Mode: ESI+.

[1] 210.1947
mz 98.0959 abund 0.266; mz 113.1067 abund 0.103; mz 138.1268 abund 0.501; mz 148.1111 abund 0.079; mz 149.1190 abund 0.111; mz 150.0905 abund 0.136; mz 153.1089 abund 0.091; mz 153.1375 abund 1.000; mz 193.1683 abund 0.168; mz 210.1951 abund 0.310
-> Likely formula C12H23N3 ([M+H]+, ion C12H24N3+). It comes off at 2110 s.
Annotated peaks: m/z 210.1951 precursor; m/z 193.1683 C12H21N2+ loss of NH3; m/z 153.1375 C9H17N2+ loss of C3H7N; m/z 149.1190 C10H15N+•; m/z 138.1268 C9H16N+ loss of C3H8N2; m/z 113.1067 C6H13N2+ loss of C6H11N; m/z 98.0959 C6H12N+

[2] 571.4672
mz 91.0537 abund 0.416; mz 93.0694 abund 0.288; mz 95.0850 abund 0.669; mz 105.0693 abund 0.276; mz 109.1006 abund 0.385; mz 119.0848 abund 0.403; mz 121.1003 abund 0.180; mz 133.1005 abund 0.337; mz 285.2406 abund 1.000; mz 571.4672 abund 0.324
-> Ion formula C37H63O4+; adduct and structure open. Likely class: Glycerolipids. It comes off at 2114 s.
Annotated peaks: m/z 571.4672 precursor; m/z 285.2406 C17H33O3+; m/z 133.1005 C10H13+; m/z 121.1003 C9H13+; m/z 119.0848 C9H11+; m/z 109.1006 C8H13+; m/z 105.0693 C8H9+; m/z 95.0850 C7H11+; m/z 93.0694 C7H9+; m/z 91.0537 C7H7+

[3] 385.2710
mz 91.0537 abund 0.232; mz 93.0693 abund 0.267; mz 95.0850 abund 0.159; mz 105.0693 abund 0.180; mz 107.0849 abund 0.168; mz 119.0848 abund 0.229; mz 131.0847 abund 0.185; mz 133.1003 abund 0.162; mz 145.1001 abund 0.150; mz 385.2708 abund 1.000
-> Ion formula C25H37O3+; adduct and structure open. It comes off at 2117 s.
Annotated peaks: m/z 385.2708 precursor; m/z 145.1001 C11H13+; m/z 133.1003 C10H13+; m/z 131.0847 C10H11+; m/z 119.0848 C9H11+; m/z 107.0849 C8H11+; m/z 105.0693 C8H9+; m/z 95.0850 C7H11+; m/z 93.0693 C7H9+; m/z 91.0537 C7H7+

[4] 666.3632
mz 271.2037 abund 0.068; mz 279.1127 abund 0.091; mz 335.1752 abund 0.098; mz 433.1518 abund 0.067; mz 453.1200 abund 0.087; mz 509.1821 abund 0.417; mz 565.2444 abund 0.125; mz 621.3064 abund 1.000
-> No confident match or formula. It comes off at 2129 s.

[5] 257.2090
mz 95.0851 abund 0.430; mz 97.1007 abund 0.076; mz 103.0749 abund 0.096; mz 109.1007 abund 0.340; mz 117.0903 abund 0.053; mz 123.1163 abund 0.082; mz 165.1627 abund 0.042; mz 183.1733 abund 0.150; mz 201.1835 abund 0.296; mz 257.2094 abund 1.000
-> Ion formula C15H29O3+; adduct and structure open. Likely class: Glycerolipids. It comes off at 2144 s.
Annotated peaks: m/z 257.2094 precursor; m/z 201.1835 C12H25O2+ loss of C3H4O; m/z 183.1733 C12H23O+ loss of C3H6O2; m/z 165.1627 C12H21+ loss of C3H8O3; m/z 123.1163 C9H15+; m/z 117.0903 C6H13O2+; m/z 109.1007 C8H13+; m/z 103.0749 C5H11O2+; m/z 97.1007 C7H13+; m/z 95.0851 C7H11+

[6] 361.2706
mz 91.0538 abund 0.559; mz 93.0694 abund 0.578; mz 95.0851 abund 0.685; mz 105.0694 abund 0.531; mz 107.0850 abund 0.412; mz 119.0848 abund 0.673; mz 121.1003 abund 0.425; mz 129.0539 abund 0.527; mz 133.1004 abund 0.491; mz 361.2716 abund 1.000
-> Ion formula C23H37O3+; adduct and structure open. It comes off at 2159 s.
Annotated peaks: m/z 361.2716 precursor; m/z 133.1004 C10H13+; m/z 129.0539 C6H9O3+; m/z 121.1003 C9H13+; m/z 119.0848 C9H11+; m/z 107.0850 C8H11+; m/z 105.0694 C8H9+; m/z 95.0851 C7H11+; m/z 93.0694 C7H9+; m/z 91.0538 C7H7+

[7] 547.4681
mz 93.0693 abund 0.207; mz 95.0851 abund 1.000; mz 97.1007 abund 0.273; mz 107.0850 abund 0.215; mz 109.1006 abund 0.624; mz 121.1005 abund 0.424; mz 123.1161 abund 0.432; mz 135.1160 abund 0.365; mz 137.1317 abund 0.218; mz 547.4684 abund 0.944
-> Ion formula C35H63O4+; adduct and structure open. Likely class: Glycerolipids. It comes off at 2162 s.
Annotated peaks: m/z 547.4684 precursor; m/z 137.1317 C10H17+; m/z 135.1160 C10H15+; m/z 123.1161 C9H15+; m/z 121.1005 C9H13+; m/z 109.1006 C8H13+; m/z 107.0850 C8H11+; m/z 97.1007 C7H13+; m/z 95.0851 C7H11+; m/z 93.0693 C7H9+

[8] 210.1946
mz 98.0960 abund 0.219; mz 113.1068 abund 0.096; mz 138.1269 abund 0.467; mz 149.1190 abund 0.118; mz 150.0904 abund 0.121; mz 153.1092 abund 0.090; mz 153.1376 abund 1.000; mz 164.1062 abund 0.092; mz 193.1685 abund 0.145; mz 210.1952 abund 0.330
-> Likely formula C12H23N3 ([M+H]+, ion C12H24N3+). It comes off at 2174 s.
Annotated peaks: m/z 210.1952 precursor; m/z 193.1685 C12H21N2+ loss of NH3; m/z 153.1376 C9H17N2+ loss of C3H7N; m/z 149.1190 C10H15N+•; m/z 138.1269 C9H16N+ loss of C3H8N2; m/z 113.1068 C6H13N2+ loss of C6H11N; m/z 98.0960 C6H12N+

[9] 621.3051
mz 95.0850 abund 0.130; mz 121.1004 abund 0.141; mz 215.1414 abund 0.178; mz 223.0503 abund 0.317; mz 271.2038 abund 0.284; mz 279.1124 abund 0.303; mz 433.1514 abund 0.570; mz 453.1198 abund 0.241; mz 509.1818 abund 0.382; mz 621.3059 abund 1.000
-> Likely formula C33H50O7P2 ([M+H]+, ion C33H51O7P2+). Likely class: Benzene and substituted derivatives. It comes off at 2188 s.
Candidates for C33H50O7P2 [M+H]+, with the chance of each: CC(C)(C)c1ccc(OP2OCC3(CO2)COP(=O)(Oc2ccc(C(C)(C)C)cc2C(C)(C)C)OC3)c(C(C)(C)C)c1 (0.30); CC(C)(C)c1ccc(OP2(=O)OCC3(CO2)COP(=O)(c2ccc(C(C)(C)C)cc2C(C)(C)C)OC3)c(C(C)(C)C)c1 (in silico) (0.04); other (0.66)
Annotated peaks: m/z 621.3059 precursor; m/z 509.1818 C25H35O7P2+; m/z 453.1198 C21H27O7P2+; m/z 433.1514 C19H31O7P2+; m/z 279.1124 C15H20O3P+; m/z 271.2038 C19H27O+; m/z 223.0503 C11H12O3P+; m/z 215.1414 C15H19O+; m/z 121.1004 C9H13+; m/z 95.0850 C7H11+

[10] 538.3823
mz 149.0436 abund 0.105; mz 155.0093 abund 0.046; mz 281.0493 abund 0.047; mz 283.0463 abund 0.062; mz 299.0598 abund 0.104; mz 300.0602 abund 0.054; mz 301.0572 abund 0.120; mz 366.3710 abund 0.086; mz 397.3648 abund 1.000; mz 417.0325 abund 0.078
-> lysophosphatidylethanolamine; LPE 22:0; C27H56NO7P; [M+H]+. Branching and the place of the chain on the backbone are not determined. It comes off at 2198 s.
Annotated peaks: m/z 397.3648 C25H49O3+; m/z 366.3710 C24H48NO+; m/z 155.0093 C3H8O5P+

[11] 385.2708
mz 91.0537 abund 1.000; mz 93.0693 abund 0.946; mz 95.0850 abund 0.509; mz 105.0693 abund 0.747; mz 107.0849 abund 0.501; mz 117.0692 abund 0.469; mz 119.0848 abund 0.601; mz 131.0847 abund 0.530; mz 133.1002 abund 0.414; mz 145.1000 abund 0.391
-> Ion formula C25H37O3+; adduct and structure open. It comes off at 2218 s.
Annotated peaks: m/z 145.1000 C11H13+; m/z 133.1002 C10H13+; m/z 131.0847 C10H11+; m/z 119.0848 C9H11+; m/z 117.0692 C9H9+; m/z 107.0849 C8H11+; m/z 105.0693 C8H9+; m/z 95.0850 C7H11+; m/z 93.0693 C7H9+; m/z 91.0537 C7H7+

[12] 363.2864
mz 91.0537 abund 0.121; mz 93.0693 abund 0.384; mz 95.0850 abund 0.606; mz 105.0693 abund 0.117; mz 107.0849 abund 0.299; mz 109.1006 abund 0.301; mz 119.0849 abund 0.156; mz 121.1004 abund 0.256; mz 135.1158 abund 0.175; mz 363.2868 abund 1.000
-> [M+H-H2O]+ of MG 20:3, C23H40O4. It comes off at 2222 s.
Annotated peaks: m/z 363.2868 precursor; m/z 135.1158 C10H15+; m/z 121.1004 C9H13+; m/z 119.0849 C9H11+; m/z 109.1006 C8H13+; m/z 107.0849 C8H11+; m/z 105.0693 C8H9+; m/z 95.0850 C7H11+; m/z 93.0693 C7H9+; m/z 91.0537 C7H7+

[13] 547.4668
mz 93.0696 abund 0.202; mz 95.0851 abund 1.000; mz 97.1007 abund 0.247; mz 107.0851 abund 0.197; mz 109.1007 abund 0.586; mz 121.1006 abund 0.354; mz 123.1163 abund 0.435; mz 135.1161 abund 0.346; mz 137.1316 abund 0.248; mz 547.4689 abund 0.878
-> Ion formula C35H63O4+; adduct and structure open. Likely class: Glycerolipids. It comes off at 2228 s.
Annotated peaks: m/z 547.4689 precursor; m/z 137.1316 C10H17+; m/z 135.1161 C10H15+; m/z 123.1163 C9H15+; m/z 121.1006 C9H13+; m/z 109.1007 C8H13+; m/z 107.0851 C8H11+; m/z 97.1007 C7H13+; m/z 95.0851 C7H11+; m/z 93.0696 C7H9+

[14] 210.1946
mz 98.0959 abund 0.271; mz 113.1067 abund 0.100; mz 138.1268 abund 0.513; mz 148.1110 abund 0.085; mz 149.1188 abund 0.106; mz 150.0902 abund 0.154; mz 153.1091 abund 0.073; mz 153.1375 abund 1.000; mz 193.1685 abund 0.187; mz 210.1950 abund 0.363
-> Likely formula C12H23N3 ([M+H]+, ion C12H24N3+). It comes off at 2237 s.
Annotated peaks: m/z 210.1950 precursor; m/z 193.1685 C12H21N2+ loss of NH3; m/z 153.1375 C9H17N2+ loss of C3H7N; m/z 149.1188 C10H15N+•; m/z 138.1268 C9H16N+ loss of C3H8N2; m/z 113.1067 C6H13N2+ loss of C6H11N; m/z 98.0959 C6H12N+

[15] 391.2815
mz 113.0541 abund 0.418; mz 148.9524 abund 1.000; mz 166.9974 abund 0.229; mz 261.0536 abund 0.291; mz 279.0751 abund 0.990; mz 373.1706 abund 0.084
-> No annotation. It comes off at 2244 s.

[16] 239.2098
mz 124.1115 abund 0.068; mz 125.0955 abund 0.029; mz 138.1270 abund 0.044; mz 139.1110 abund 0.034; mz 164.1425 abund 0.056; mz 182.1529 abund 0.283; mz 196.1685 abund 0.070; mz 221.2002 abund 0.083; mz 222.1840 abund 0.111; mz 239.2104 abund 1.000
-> Likely formula C14H26N2O ([M+H]+, ion C14H27N2O+). It comes off at 2273 s.
Annotated peaks: m/z 239.2104 precursor; m/z 222.1840 C14H24NO+ loss of NH3; m/z 221.2002 C14H25N2+ loss of H2O; m/z 196.1685 C12H22NO+ loss of C2H5N; m/z 182.1529 C11H20NO+ loss of C3H7N; m/z 164.1425 C11H18N+ loss of C3H9NO; m/z 139.1110 C9H15O+; m/z 138.1270 C9H16N+; m/z 125.0955 C8H13O+; m/z 124.1115 C8H14N+

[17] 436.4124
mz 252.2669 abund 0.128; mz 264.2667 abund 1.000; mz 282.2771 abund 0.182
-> [M+H-H2O]+ of Cer 28:1;O2, C28H55NO3 (rule-based lipid annotation). Sum composition; the individual chains are not resolved. It comes off at 2299 s.
Annotated peaks: m/z 282.2771 C18H36NO+; m/z 264.2667 C18H34N+; m/z 252.2669 C17H34N+

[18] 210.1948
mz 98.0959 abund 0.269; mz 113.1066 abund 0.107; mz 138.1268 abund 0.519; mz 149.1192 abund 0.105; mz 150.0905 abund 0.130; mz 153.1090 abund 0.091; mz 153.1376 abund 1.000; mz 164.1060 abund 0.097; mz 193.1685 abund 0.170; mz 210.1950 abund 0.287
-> Likely formula C12H23N3 ([M+H]+, ion C12H24N3+). It comes off at 2305 s.
Annotated peaks: m/z 210.1950 precursor; m/z 193.1685 C12H21N2+ loss of NH3; m/z 153.1376 C9H17N2+ loss of C3H7N; m/z 149.1192 C10H15N+•; m/z 138.1268 C9H16N+ loss of C3H8N2; m/z 113.1066 C6H13N2+ loss of C6H11N; m/z 98.0959 C6H12N+

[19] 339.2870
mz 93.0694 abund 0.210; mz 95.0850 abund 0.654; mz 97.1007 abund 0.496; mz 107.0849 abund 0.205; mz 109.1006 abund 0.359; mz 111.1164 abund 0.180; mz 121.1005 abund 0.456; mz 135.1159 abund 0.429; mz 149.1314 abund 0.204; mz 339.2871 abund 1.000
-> Ion formula C21H39O3+; adduct and structure open. It comes off at 2320 s.
Annotated peaks: m/z 339.2871 precursor; m/z 149.1314 C11H17+; m/z 135.1159 C10H15+; m/z 121.1005 C9H13+; m/z 111.1164 C8H15+; m/z 109.1006 C8H13+; m/z 107.0849 C8H11+; m/z 97.1007 C7H13+; m/z 95.0850 C7H11+; m/z 93.0694 C7H9+

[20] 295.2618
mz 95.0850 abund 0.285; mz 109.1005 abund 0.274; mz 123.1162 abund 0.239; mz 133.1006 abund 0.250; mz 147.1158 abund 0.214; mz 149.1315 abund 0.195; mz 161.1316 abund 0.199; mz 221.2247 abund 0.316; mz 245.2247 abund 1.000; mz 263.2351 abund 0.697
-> Ion formula C19H35O2+; adduct and structure open. It comes off at 2330 s.
Annotated peaks: m/z 263.2351 C18H31O+ loss of CH4O; m/z 245.2247 C18H29+ loss of CH6O2; m/z 221.2247 C16H29+ loss of C3H6O2; m/z 161.1316 C12H17+; m/z 149.1315 C11H17+; m/z 147.1158 C11H15+; m/z 133.1006 C10H13+; m/z 123.1162 C9H15+; m/z 109.1005 C8H13+; m/z 95.0850 C7H11+

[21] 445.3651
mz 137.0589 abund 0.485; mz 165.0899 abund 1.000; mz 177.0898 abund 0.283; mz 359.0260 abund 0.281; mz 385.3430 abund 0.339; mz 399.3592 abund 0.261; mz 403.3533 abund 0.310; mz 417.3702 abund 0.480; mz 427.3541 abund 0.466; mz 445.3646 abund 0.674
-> Tentative composition C29H49O3+. Likely class: Prenol lipids. It comes off at 2340 s.
Annotated peaks: m/z 445.3646 precursor; m/z 427.3541 C29H47O2+ loss of H2O; m/z 417.3702 C28H49O2+ loss of CO; m/z 403.3533 C27H47O2+ loss of C2H2O; m/z 399.3592 C28H47O+ loss of CH2O2; m/z 385.3430 C27H45O+ loss of C2H4O2; m/z 177.0898 C11H13O2+; m/z 165.0899 C10H13O2+; m/z 137.0589 C8H9O2+

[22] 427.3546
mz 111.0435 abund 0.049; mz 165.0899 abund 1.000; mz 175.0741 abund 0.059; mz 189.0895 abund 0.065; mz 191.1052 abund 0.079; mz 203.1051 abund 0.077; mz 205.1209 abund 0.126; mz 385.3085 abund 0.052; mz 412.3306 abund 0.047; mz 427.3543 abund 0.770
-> Ion formula C29H47O2+; adduct and structure open. Likely class: Prenol lipids. It comes off at 2341 s.
Annotated peaks: m/z 427.3543 precursor; m/z 385.3085 C26H41O2+ loss of C3H6; m/z 205.1209 C13H17O2+; m/z 203.1051 C13H15O2+; m/z 191.1052 C12H15O2+; m/z 189.0895 C12H13O2+; m/z 175.0741 C11H11O2+; m/z 165.0899 C10H13O2+; m/z 111.0435 C6H7O2+

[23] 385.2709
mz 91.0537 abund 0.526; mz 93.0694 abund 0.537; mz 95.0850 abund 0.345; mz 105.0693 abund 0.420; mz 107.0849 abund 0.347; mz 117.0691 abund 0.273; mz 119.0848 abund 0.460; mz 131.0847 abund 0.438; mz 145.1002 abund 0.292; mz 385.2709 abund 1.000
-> Ion formula C25H37O3+; adduct and structure open. It comes off at 2352 s.
Annotated peaks: m/z 385.2709 precursor; m/z 145.1002 C11H13+; m/z 131.0847 C10H11+; m/z 119.0848 C9H11+; m/z 117.0691 C9H9+; m/z 107.0849 C8H11+; m/z 105.0693 C8H9+; m/z 95.0850 C7H11+; m/z 93.0694 C7H9+; m/z 91.0537 C7H7+

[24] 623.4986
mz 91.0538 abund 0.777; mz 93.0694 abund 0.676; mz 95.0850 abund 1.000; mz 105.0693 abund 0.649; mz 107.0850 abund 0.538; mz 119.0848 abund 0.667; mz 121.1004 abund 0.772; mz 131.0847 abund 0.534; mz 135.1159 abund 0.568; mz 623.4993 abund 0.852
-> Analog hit: DG 36:6 | [M+H-H2O]+ | delta +28.0313 | +C2H4. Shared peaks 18, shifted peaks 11. That gives C41H67O4+. Treat the relationship as a lead only. It comes off at 2353 s.
Annotated peaks: m/z 623.4993 precursor; m/z 135.1159 C10H15+; m/z 131.0847 C10H11+; m/z 121.1004 C9H13+; m/z 119.0848 C9H11+; m/z 107.0850 C8H11+; m/z 105.0693 C8H9+; m/z 95.0850 C7H11+; m/z 93.0694 C7H9+; m/z 91.0538 C7H7+

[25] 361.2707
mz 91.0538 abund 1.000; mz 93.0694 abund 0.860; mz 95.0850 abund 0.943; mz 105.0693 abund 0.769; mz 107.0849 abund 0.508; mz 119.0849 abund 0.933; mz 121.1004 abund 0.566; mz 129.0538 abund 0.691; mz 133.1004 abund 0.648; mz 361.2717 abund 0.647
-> Ion formula C23H37O3+; adduct and structure open. It comes off at 2387 s.
Annotated peaks: m/z 361.2717 precursor; m/z 133.1004 C10H13+; m/z 129.0538 C6H9O3+; m/z 121.1004 C9H13+; m/z 119.0849 C9H11+; m/z 107.0849 C8H11+; m/z 105.0693 C8H9+; m/z 95.0850 C7H11+; m/z 93.0694 C7H9+; m/z 91.0538 C7H7+

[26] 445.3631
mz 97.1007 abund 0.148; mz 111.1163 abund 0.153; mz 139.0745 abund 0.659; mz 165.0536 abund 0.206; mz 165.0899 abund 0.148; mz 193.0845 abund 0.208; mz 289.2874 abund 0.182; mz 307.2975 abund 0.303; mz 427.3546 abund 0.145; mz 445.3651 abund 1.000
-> Ion formula C29H49O3+; adduct and structure open. It comes off at 2399 s.
Annotated peaks: m/z 445.3651 precursor; m/z 427.3546 C29H47O2+ loss of H2O; m/z 307.2975 C21H39O+; m/z 289.2874 C21H37+; m/z 193.0845 C11H13O3+; m/z 165.0899 C10H13O2+; m/z 165.0536 C9H9O3+; m/z 139.0745 C8H11O2+; m/z 111.1163 C8H15+; m/z 97.1007 C7H13+

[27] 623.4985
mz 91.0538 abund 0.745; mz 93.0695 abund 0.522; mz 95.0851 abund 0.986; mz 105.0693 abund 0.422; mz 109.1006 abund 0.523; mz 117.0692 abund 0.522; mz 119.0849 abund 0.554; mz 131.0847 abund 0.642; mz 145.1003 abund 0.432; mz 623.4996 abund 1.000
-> Ion formula C41H67O4+; adduct and structure open. Likely class: Glycerolipids. It comes off at 2413 s.
Annotated peaks: m/z 623.4996 precursor; m/z 145.1003 C11H13+; m/z 131.0847 C10H11+; m/z 119.0849 C9H11+; m/z 117.0692 C9H9+; m/z 109.1006 C8H13+; m/z 105.0693 C8H9+; m/z 95.0851 C7H11+; m/z 93.0695 C7H9+; m/z 91.0538 C7H7+

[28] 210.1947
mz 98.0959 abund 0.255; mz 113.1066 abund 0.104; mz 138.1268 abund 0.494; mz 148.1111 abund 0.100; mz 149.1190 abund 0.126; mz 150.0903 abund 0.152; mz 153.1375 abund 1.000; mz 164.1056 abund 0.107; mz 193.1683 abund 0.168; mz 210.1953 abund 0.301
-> Likely formula C12H23N3 ([M+H]+, ion C12H24N3+). It comes off at 2428 s.
Annotated peaks: m/z 210.1953 precursor; m/z 193.1683 C12H21N2+ loss of NH3; m/z 153.1375 C9H17N2+ loss of C3H7N; m/z 149.1190 C10H15N+•; m/z 138.1268 C9H16N+ loss of C3H8N2; m/z 113.1066 C6H13N2+ loss of C6H11N; m/z 98.0959 C6H12N+

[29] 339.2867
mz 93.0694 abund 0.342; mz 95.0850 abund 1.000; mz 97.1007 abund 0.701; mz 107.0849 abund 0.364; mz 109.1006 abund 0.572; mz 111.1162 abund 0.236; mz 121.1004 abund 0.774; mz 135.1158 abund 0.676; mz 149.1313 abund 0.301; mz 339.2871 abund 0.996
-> Ion formula C21H39O3+; adduct and structure open. It comes off at 2437 s.
Annotated peaks: m/z 339.2871 precursor; m/z 149.1313 C11H17+; m/z 135.1158 C10H15+; m/z 121.1004 C9H13+; m/z 111.1162 C8H15+; m/z 109.1006 C8H13+; m/z 107.0849 C8H11+; m/z 97.1007 C7H13+; m/z 95.0850 C7H11+; m/z 93.0694 C7H9+

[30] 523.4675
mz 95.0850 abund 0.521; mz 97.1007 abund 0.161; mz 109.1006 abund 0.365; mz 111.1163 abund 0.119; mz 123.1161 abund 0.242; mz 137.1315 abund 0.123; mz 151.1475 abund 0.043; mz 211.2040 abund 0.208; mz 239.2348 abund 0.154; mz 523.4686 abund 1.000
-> Ion formula C33H63O4+; adduct and structure open. Likely class: Glycerolipids. It comes off at 2439 s.
Annotated peaks: m/z 523.4686 precursor; m/z 239.2348 C16H31O+; m/z 211.2040 C14H27O+; m/z 151.1475 C11H19+; m/z 137.1315 C10H17+; m/z 123.1161 C9H15+; m/z 111.1163 C8H15+; m/z 109.1006 C8H13+; m/z 97.1007 C7H13+; m/z 95.0850 C7H11+

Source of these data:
Sample origin: Mus musculus
Preparation in this study: Modified Folch chloroform-methanol-water extraction; lipid layer in methanol; nanoUPLC HSS T3 column, 90 min gradient; Velos Orbitrap, HCD and CID, positive mode.
Strain: C57BL/6J
Method: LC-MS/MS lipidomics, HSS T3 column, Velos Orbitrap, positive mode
Material: lung
Dataset: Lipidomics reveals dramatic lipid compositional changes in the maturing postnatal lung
